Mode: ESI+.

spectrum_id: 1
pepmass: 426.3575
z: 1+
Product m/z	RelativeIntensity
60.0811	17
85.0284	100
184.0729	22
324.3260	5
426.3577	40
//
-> acylcarnitine; CAR 18:1; C25H47NO4; [M+H]+. The chain is known only by its carbons and double bonds. RT = 6.8 min.
Peak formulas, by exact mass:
- 426.3577 = C25H48NO4+ precursor
- 324.3260 = C21H42NO+
- 184.0729 = C9H12O4+•
- 85.0284 = C4H5O2+
- 60.0811 = C3H10N+

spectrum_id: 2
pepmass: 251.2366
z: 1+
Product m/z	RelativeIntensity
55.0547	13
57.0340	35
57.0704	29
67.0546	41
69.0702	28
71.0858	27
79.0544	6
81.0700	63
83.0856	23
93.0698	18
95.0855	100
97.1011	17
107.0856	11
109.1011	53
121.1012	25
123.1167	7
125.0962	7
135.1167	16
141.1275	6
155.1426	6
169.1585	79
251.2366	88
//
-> Ion formula C17H31O+; adduct and structure open. Class: Organooxygen compounds. (p = 1.00). RT = 6.8 min.
Peak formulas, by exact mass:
- 251.2366 = C17H31O+ precursor
- 169.1585 = C11H21O+ (C6H10 lost)
- 155.1426 = C10H19O+ (C7H12 lost)
- 141.1275 = C9H17O+
- 135.1167 = C10H15+
- 125.0962 = C8H13O+
- 123.1167 = C9H15+
- 121.1012 = C9H13+
- 109.1011 = C8H13+
- 107.0856 = C8H11+
- 97.1011 = C7H13+
- 95.0855 = C7H11+
- 93.0698 = C7H9+
- 83.0856 = C6H11+
- 81.0700 = C6H9+
- 79.0544 = C6H7+
- 71.0858 = C5H11+
- 69.0702 = C5H9+
- 67.0546 = C5H7+
- 57.0704 = C4H9+
- 57.0340 = C3H5O+
- 55.0547 = C4H7+

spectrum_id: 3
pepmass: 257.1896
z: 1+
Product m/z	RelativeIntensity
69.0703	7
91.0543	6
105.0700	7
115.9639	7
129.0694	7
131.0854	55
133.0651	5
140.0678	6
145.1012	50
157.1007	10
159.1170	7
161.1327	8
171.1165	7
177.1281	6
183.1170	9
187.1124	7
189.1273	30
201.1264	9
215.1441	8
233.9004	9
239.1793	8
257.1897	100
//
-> Ion formula C18H25O+; adduct and structure open. (p = 0.99). RT = 6.8 min.
Peak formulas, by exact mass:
- 257.1897 = C18H25O+ precursor
- 239.1793 = C18H23+ (H2O lost)
- 201.1264 = C14H17O+ (C4H8 lost)
- 189.1273 = C13H17O+ (C5H8 lost)
- 187.1124 = C13H15O+ (C5H10 lost)
- 183.1170 = C14H15+ (C4H10O lost)
- 177.1281 = C12H17O+ (C6H8 lost)
- 171.1165 = C13H15+ (C5H10O lost)
- 161.1327 = C12H17+ (C6H8O lost)
- 159.1170 = C12H15+ (C6H10O lost)
- 157.1007 = C12H13+
- 145.1012 = C11H13+
- 133.0651 = C9H9O+
- 131.0854 = C10H11+
- 129.0694 = C10H9+
- 105.0700 = C8H9+
- 91.0543 = C7H7+
- 69.0703 = C5H9+

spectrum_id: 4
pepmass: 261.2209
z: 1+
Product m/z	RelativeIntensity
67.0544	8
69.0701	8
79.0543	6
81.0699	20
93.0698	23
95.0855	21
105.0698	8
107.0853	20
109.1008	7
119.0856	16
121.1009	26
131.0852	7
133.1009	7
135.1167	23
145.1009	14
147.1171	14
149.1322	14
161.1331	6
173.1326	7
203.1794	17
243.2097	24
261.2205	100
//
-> Ion formula C18H29O+; adduct and structure open. (p = 1.00). RT = 6.8 min.
Peak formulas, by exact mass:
- 261.2205 = C18H29O+ precursor
- 243.2097 = C18H27+ (H2O lost)
- 203.1794 = C15H23+ (C3H6O lost)
- 173.1326 = C13H17+ (C5H12O lost)
- 161.1331 = C12H17+
- 149.1322 = C11H17+
- 147.1171 = C11H15+
- 145.1009 = C11H13+
- 135.1167 = C10H15+
- 133.1009 = C10H13+
- 131.0852 = C10H11+
- 121.1009 = C9H13+
- 119.0856 = C9H11+
- 109.1008 = C8H13+
- 107.0853 = C8H11+
- 105.0698 = C8H9+
- 95.0855 = C7H11+
- 93.0698 = C7H9+
- 81.0699 = C6H9+
- 79.0543 = C6H7+
- 69.0701 = C5H9+
- 67.0544 = C5H7+

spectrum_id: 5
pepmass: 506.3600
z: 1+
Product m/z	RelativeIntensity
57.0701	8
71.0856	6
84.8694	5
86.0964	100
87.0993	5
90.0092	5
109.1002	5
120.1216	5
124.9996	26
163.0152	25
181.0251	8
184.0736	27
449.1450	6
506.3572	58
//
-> Ion formula C26H53NO6P+; adduct and structure open. Class: Glycerophospholipids. (p = 1.00). RT = 6.9 min.
Peak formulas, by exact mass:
- 506.3572 = C26H53NO6P+ precursor
- 184.0736 = C5H15NO4P+
- 181.0251 = C5H10O5P+
- 163.0152 = C5H8O4P+
- 124.9996 = C2H6O4P+
- 109.1002 = C8H13+
- 86.0964 = C5H12N+
- 71.0856 = C5H11+
- 57.0701 = C4H9+

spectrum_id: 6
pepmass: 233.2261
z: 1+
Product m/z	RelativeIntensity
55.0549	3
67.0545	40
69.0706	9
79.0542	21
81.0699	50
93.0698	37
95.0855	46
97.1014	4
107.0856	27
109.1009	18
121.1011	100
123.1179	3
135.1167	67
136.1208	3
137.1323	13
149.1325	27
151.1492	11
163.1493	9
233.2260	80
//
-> Ion formula C17H29+; adduct and structure open. (p = 1.00). RT = 6.9 min.
Peak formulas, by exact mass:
- 233.2260 = C17H29+ precursor
- 149.1325 = C11H17+ (C6H12 lost)
- 137.1323 = C10H17+ (C7H12 lost)
- 135.1167 = C10H15+ (C7H14 lost)
- 121.1011 = C9H13+
- 109.1009 = C8H13+
- 107.0856 = C8H11+
- 95.0855 = C7H11+
- 93.0698 = C7H9+
- 81.0699 = C6H9+
- 79.0542 = C6H7+
- 69.0706 = C5H9+
- 67.0545 = C5H7+

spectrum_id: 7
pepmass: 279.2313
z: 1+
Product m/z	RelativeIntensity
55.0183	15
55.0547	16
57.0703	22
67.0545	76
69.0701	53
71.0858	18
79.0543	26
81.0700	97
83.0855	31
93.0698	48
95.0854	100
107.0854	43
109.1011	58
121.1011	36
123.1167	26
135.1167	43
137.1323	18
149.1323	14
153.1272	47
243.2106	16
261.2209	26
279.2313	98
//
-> Ion formula C18H31O2+; adduct and structure open. Class: Fatty Acyls. (p = 1.00). RT = 6.9 min.
Peak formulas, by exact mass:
- 279.2313 = C18H31O2+ precursor
- 261.2209 = C18H29O+ (H2O lost)
- 243.2106 = C18H27+ (2 H2O lost)
- 153.1272 = C10H17O+
- 149.1323 = C11H17+
- 137.1323 = C10H17+
- 135.1167 = C10H15+
- 123.1167 = C9H15+
- 121.1011 = C9H13+
- 109.1011 = C8H13+
- 107.0854 = C8H11+
- 95.0854 = C7H11+
- 93.0698 = C7H9+
- 83.0855 = C6H11+
- 81.0700 = C6H9+
- 79.0543 = C6H7+
- 71.0858 = C5H11+
- 69.0701 = C5H9+
- 67.0545 = C5H7+
- 57.0703 = C4H9+
- 55.0547 = C4H7+
- 55.0183 = C3H3O+

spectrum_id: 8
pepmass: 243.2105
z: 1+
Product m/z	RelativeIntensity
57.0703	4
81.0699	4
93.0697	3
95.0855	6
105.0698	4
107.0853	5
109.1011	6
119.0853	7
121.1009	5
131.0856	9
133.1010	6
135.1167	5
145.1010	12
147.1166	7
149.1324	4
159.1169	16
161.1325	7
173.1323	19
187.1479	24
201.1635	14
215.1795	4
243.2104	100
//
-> Ion formula C18H27+; adduct and structure open. (p = 1.00). RT = 6.9 min.
Peak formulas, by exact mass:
- 243.2104 = C18H27+ precursor
- 215.1795 = C16H23+ (C2H4 lost)
- 201.1635 = C15H21+ (C3H6 lost)
- 187.1479 = C14H19+ (C4H8 lost)
- 173.1323 = C13H17+ (C5H10 lost)
- 161.1325 = C12H17+ (C6H10 lost)
- 159.1169 = C12H15+ (C6H12 lost)
- 149.1324 = C11H17+ (C7H10 lost)
- 147.1166 = C11H15+ (C7H12 lost)
- 145.1010 = C11H13+ (C7H14 lost)
- 135.1167 = C10H15+
- 133.1010 = C10H13+
- 131.0856 = C10H11+
- 121.1009 = C9H13+
- 119.0853 = C9H11+
- 109.1011 = C8H13+
- 107.0853 = C8H11+
- 105.0698 = C8H9+
- 95.0855 = C7H11+
- 93.0697 = C7H9+
- 81.0699 = C6H9+
- 57.0703 = C4H9+

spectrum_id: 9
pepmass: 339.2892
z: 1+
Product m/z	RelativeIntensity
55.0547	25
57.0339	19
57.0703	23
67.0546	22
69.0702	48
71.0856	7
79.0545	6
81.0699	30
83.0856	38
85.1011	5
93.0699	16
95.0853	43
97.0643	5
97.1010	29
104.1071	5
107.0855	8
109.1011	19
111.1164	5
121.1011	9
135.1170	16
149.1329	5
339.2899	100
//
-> C21H39O3+; most likely C21H40O4 as [M+H-H2O]+. No structure assigned. Class: Glycerolipids. (p = 0.98). RT = 6.9 min.
Peak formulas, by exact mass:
- 339.2899 = C21H39O3+ precursor
- 149.1329 = C11H17+
- 135.1170 = C10H15+
- 121.1011 = C9H13+
- 111.1164 = C8H15+
- 109.1011 = C8H13+
- 107.0855 = C8H11+
- 97.1010 = C7H13+
- 97.0643 = C6H9O+
- 95.0853 = C7H11+
- 93.0699 = C7H9+
- 85.1011 = C6H13+
- 83.0856 = C6H11+
- 81.0699 = C6H9+
- 79.0545 = C6H7+
- 71.0856 = C5H11+
- 69.0702 = C5H9+
- 67.0546 = C5H7+
- 57.0703 = C4H9+
- 57.0339 = C3H5O+
- 55.0547 = C4H7+

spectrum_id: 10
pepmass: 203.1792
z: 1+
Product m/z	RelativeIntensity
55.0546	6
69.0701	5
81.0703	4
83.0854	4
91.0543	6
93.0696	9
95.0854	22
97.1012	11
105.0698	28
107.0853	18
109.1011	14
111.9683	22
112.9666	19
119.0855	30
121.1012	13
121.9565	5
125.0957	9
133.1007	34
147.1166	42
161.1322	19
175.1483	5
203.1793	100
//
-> Ion formula C15H23+; adduct and structure open. (p = 1.00) Possibly an in-source product of scan 4. RT = 6.9 min.
Peak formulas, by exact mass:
- 203.1793 = C15H23+ precursor
- 175.1483 = C13H19+ (C2H4 lost)
- 161.1322 = C12H17+ (C3H6 lost)
- 147.1166 = C11H15+ (C4H8 lost)
- 133.1007 = C10H13+ (C5H10 lost)
- 121.1012 = C9H13+ (C6H10 lost)
- 119.0855 = C9H11+ (C6H12 lost)
- 109.1011 = C8H13+ (C7H10 lost)
- 107.0853 = C8H11+ (C7H12 lost)
- 105.0698 = C8H9+ (C7H14 lost)
- 97.1012 = C7H13+
- 95.0854 = C7H11+
- 93.0696 = C7H9+
- 91.0543 = C7H7+
- 83.0854 = C6H11+
- 81.0703 = C6H9+
- 69.0701 = C5H9+
- 55.0546 = C4H7+

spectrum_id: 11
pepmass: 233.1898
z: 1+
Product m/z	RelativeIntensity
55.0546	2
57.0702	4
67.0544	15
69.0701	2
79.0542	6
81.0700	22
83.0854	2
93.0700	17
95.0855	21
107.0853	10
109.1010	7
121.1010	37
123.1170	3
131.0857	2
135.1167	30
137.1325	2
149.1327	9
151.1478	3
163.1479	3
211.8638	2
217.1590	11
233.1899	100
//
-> Ion formula C16H25O+; adduct and structure open. (p = 1.00). RT = 6.9 min.
Peak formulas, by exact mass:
- 233.1899 = C16H25O+ precursor
- 217.1590 = C15H21O+ (CH4 lost)
- 163.1479 = C12H19+ (C4H6O lost)
- 151.1478 = C11H19+ (C5H6O lost)
- 149.1327 = C11H17+ (C5H8O lost)
- 137.1325 = C10H17+ (C6H8O lost)
- 135.1167 = C10H15+ (C6H10O lost)
- 131.0857 = C10H11+
- 123.1170 = C9H15+
- 121.1010 = C9H13+
- 109.1010 = C8H13+
- 107.0853 = C8H11+
- 95.0855 = C7H11+
- 93.0700 = C7H9+
- 83.0854 = C6H11+
- 81.0700 = C6H9+
- 79.0542 = C6H7+
- 69.0701 = C5H9+
- 67.0544 = C5H7+
- 57.0702 = C4H9+
- 55.0546 = C4H7+
Possible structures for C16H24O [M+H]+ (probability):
- 0.07 1-(2,6,6-Trimethyl-2-cyclohexen-1-yl)-1,6-heptadien-3-one, C=CCCC(=O)C=CC1C(C)=CCCC1(C)C
- 0.05 2,6-ditert-butyl-4-ethenylphenol, C=Cc1cc(C(C)(C)C)c(O)c(C(C)(C)C)c1
- 0.88 other

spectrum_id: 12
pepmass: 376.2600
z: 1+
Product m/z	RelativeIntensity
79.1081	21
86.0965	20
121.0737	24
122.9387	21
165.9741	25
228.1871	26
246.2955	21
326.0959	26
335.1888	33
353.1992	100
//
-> Not annotated. RT = 6.9 min

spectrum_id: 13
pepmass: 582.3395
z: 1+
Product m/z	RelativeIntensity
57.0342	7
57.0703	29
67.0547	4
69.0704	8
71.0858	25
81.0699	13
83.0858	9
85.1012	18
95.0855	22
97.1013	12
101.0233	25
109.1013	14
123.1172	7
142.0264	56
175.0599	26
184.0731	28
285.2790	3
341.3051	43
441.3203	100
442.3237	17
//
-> Ion formula C27H53NO10P+; adduct and structure open. Class: Glycerophospholipids. (p = 0.99). RT = 6.9 min.
Peak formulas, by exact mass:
- 441.3203 = C25H45O6+
- 341.3051 = C21H41O3+
- 184.0731 = C5H15NO4P+
- 175.0599 = C7H11O5+
- 142.0264 = C2H9NO4P+
- 123.1172 = C9H15+
- 109.1013 = C8H13+
- 101.0233 = C4H5O3+
- 97.1013 = C7H13+
- 95.0855 = C7H11+
- 85.1012 = C6H13+
- 83.0858 = C6H11+
- 81.0699 = C6H9+
- 71.0858 = C5H11+
- 69.0704 = C5H9+
- 67.0547 = C5H7+
- 57.0703 = C4H9+
- 57.0342 = C3H5O+

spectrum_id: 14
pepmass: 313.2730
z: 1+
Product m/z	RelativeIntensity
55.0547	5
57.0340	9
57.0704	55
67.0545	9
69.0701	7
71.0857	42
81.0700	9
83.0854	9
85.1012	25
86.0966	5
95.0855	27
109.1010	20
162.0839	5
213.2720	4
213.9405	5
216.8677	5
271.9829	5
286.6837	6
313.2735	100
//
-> Ion formula C19H37O3+; adduct and structure open. Class: Glycerolipids. May be an in-source fragment. (p = 1.00). RT = 7.0 min.
Peak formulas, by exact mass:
- 313.2735 = C19H37O3+ precursor
- 109.1010 = C8H13+
- 95.0855 = C7H11+
- 85.1012 = C6H13+
- 83.0854 = C6H11+
- 81.0700 = C6H9+
- 71.0857 = C5H11+
- 69.0701 = C5H9+
- 67.0545 = C5H7+
- 57.0704 = C4H9+
- 57.0340 = C3H5O+
- 55.0547 = C4H7+

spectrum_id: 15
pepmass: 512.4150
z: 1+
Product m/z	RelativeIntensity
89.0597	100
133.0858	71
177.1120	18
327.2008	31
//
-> C26H58NO8+; most likely C26H54O8 as [M+NH4]+. No structure assigned. Class: Organooxygen compounds. (p = 0.96). RT = 7.0 min.
Peak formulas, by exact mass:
- 327.2008 = C14H31O8+
- 177.1120 = C8H17O4+
- 133.0858 = C6H13O3+
- 89.0597 = C4H9O2+
Possible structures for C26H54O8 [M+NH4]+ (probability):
- 0.30 Dodecylheptaglycol, CCCCCCCCCCCCOCCOCCOCCOCCOCCOCCOCCO
- 0.05 CCCCCCCCCCC(C)OCCOCCOCCOCCOCCOCCOCCO (in silico)
- 0.65 other

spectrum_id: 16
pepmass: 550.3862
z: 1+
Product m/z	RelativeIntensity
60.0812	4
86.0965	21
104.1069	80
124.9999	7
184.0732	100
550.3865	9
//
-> Fragments are those of a lysophosphatidylcholine. Mass fits LPC 20:1, C28H56NO7P, as [M+H]+. RT = 7.0 min.
Peak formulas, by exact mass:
- 550.3865 = C28H57NO7P+ precursor
- 184.0732 = C5H15NO4P+
- 124.9999 = C2H6O4P+
- 104.1069 = C5H14NO+
- 86.0965 = C5H12N+
- 60.0812 = C3H10N+

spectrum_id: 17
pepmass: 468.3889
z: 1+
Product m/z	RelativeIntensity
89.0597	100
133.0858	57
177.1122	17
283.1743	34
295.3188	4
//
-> C24H54NO7+; most likely C24H50O7 as [M+NH4]+. No structure assigned. Class: Organooxygen compounds. (p = 0.90). RT = 7.0 min.
Peak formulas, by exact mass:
- 283.1743 = C12H27O7+
Possible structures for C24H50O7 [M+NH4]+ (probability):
- 0.15 Hexaethylene glycol monododecyl ether, CCCCCCCCCCCCOCCOCCOCCOCCOCCOCCO
- 0.05 CCCCCCCCCCC(C)OCCOCCOCCOCCOCCOCCO (in silico)
- 0.04 CCCCCCCC(CCCC)OCCOCCOCCOCCOCCOCCO
- 0.76 other

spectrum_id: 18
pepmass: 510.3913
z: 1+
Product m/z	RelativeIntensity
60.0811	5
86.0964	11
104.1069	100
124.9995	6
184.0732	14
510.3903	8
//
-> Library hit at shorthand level: LPC O-18:0 | C26H56NO6P | [M+H]+. The spectrum gives chain length, not branching or attachment site. Belongs to ether lysophosphatidylcholine. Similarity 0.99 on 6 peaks. RT = 7.0 min.
Peak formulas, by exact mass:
- 510.3903 = C26H57NO6P+ precursor
- 184.0732 = C5H15NO4P+
- 124.9995 = C2H6O4P+
- 104.1069 = C5H14NO+
- 86.0964 = C5H12N+
- 60.0811 = C3H10N+

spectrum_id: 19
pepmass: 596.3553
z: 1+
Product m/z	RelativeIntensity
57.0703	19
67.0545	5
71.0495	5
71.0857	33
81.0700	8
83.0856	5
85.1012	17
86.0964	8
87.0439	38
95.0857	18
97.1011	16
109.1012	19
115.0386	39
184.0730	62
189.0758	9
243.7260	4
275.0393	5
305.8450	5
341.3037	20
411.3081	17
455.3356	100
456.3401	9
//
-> Ion formula C28H55NO10P+; adduct and structure open. Class: Glycerophospholipids. (p = 1.00). RT = 7.0 min.
Peak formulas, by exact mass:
- 455.3356 = C26H47O6+
- 341.3037 = C21H41O3+
- 189.0758 = C8H13O5+
- 184.0730 = C5H15NO4P+
- 115.0386 = C5H7O3+
- 109.1012 = C8H13+
- 97.1011 = C7H13+
- 95.0857 = C7H11+
- 87.0439 = C4H7O2+
- 86.0964 = C5H12N+
- 85.1012 = C6H13+
- 83.0856 = C6H11+
- 81.0700 = C6H9+
- 71.0857 = C5H11+
- 71.0495 = C4H7O+
- 67.0545 = C5H7+
- 57.0703 = C4H9+

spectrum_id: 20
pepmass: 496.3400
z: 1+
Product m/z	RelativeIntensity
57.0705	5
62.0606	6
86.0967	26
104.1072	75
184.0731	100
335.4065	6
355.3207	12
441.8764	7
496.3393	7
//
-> Ion formula C24H51NO7P+; adduct and structure open. Class: Glycerophospholipids. (p = 1.00). RT = 7.1 min.
Peak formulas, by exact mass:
- 496.3393 = C24H51NO7P+ precursor
- 355.3207 = C22H43O3+
- 184.0731 = C5H15NO4P+
- 104.1072 = C5H14NO+
- 86.0967 = C5H12N+
- 62.0606 = C2H8NO+
- 57.0705 = C4H9+

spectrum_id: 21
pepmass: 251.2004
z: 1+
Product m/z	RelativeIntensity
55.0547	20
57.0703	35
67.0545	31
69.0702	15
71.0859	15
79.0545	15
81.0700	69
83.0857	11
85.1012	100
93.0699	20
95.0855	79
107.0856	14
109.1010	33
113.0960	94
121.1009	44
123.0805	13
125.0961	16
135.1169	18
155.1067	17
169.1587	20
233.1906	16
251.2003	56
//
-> Ion formula C16H27O2+; adduct and structure open. (p = 1.00). RT = 7.1 min.
Peak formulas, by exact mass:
- 251.2003 = C16H27O2+ precursor
- 233.1906 = C16H25O+ (H2O lost)
- 169.1587 = C11H21O+ (C5H6O lost)
- 155.1067 = C9H15O2+ (C7H12 lost)
- 135.1169 = C10H15+
- 125.0961 = C8H13O+
- 123.0805 = C8H11O+
- 121.1009 = C9H13+
- 113.0960 = C7H13O+
- 109.1010 = C8H13+
- 107.0856 = C8H11+
- 95.0855 = C7H11+
- 93.0699 = C7H9+
- 85.1012 = C6H13+
- 83.0857 = C6H11+
- 81.0700 = C6H9+
- 79.0545 = C6H7+
- 71.0859 = C5H11+
- 69.0702 = C5H9+
- 67.0545 = C5H7+
- 57.0703 = C4H9+
- 55.0547 = C4H7+

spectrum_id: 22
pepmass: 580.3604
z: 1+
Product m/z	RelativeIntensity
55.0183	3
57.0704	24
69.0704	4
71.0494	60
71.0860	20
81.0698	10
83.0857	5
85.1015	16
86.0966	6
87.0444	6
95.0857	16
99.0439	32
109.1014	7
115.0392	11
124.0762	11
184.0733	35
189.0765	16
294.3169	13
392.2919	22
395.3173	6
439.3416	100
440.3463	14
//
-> Ion formula C28H55NO9P+; adduct and structure open. Class: Glycerophospholipids. (p = 0.93). RT = 7.2 min.
Peak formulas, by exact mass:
- 439.3416 = C26H47O5+
- 392.2919 = C20H43NO4P+
- 189.0765 = C8H13O5+
- 184.0733 = C5H15NO4P+
- 124.0762 = C7H10NO+
- 115.0392 = C5H7O3+
- 109.1014 = C8H13+
- 99.0439 = C5H7O2+
- 95.0857 = C7H11+
- 87.0444 = C4H7O2+
- 86.0966 = C5H12N+
- 85.1015 = C6H13+
- 83.0857 = C6H11+
- 81.0698 = C6H9+
- 71.0860 = C5H11+
- 71.0494 = C4H7O+
- 57.0704 = C4H9+

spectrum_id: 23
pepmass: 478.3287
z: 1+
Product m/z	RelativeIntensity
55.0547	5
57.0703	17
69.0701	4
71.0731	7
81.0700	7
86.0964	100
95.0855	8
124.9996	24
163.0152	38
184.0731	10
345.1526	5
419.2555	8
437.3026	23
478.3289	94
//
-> Ion formula C24H49NO6P+; adduct and structure open. Class: Glycerophospholipids. (p = 1.00). RT = 7.2 min.
Peak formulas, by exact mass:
- 478.3289 = C24H49NO6P+ precursor
- 437.3026 = C22H46O6P+ (C2H3N lost)
- 419.2555 = C21H40O6P+ (C3H9N lost)
- 184.0731 = C5H15NO4P+
- 163.0152 = C5H8O4P+
- 124.9996 = C2H6O4P+
- 95.0855 = C7H11+
- 86.0964 = C5H12N+
- 81.0700 = C6H9+
- 57.0703 = C4H9+
- 55.0547 = C4H7+

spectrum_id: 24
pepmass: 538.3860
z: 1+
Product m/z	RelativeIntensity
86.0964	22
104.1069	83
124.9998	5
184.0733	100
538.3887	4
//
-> [M+H]+ of LPC 19:0, C27H56NO7P (rule-based lipid annotation). RT = 7.2 min.
Peak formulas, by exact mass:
- 538.3887 = C27H57NO7P+ precursor
- 184.0733 = C5H15NO4P+
- 124.9998 = C2H6O4P+
- 104.1069 = C5H14NO+
- 86.0964 = C5H12N+

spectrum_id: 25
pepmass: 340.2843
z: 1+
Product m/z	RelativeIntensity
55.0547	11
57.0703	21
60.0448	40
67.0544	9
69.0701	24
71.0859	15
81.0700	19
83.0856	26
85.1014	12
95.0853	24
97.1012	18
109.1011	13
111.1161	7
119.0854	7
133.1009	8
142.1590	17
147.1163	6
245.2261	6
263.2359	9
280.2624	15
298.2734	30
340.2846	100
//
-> C20H38NO3+; most likely C20H37NO3 as [M+H]+. No structure assigned. Class: Fatty Acyls. (p = 0.79). RT = 7.2 min.
Peak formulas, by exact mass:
- 340.2846 = C20H38NO3+ precursor
- 298.2734 = C18H36NO2+ (C2H2O lost)
- 280.2624 = C18H34NO+ (C2H4O2 lost)
- 263.2359 = C18H31O+ (C2H7NO2 lost)
- 245.2261 = C18H29+ (C2H9NO3 lost)
- 147.1163 = C11H15+
- 142.1590 = C9H20N+
- 133.1009 = C10H13+
- 119.0854 = C9H11+
- 111.1161 = C8H15+
- 109.1011 = C8H13+
- 97.1012 = C7H13+
- 95.0853 = C7H11+
- 85.1014 = C6H13+
- 83.0856 = C6H11+
- 81.0700 = C6H9+
- 71.0859 = C5H11+
- 69.0701 = C5H9+
- 67.0544 = C5H7+
- 60.0448 = C2H6NO+
- 57.0703 = C4H9+
- 55.0547 = C4H7+

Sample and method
Source: Mus musculus
Instrument: Q Exactive
Method: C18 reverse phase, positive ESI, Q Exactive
Extract: methanol-water (1:1)
Sex: female
Project: ABX 3D Mouse Plates 17-21
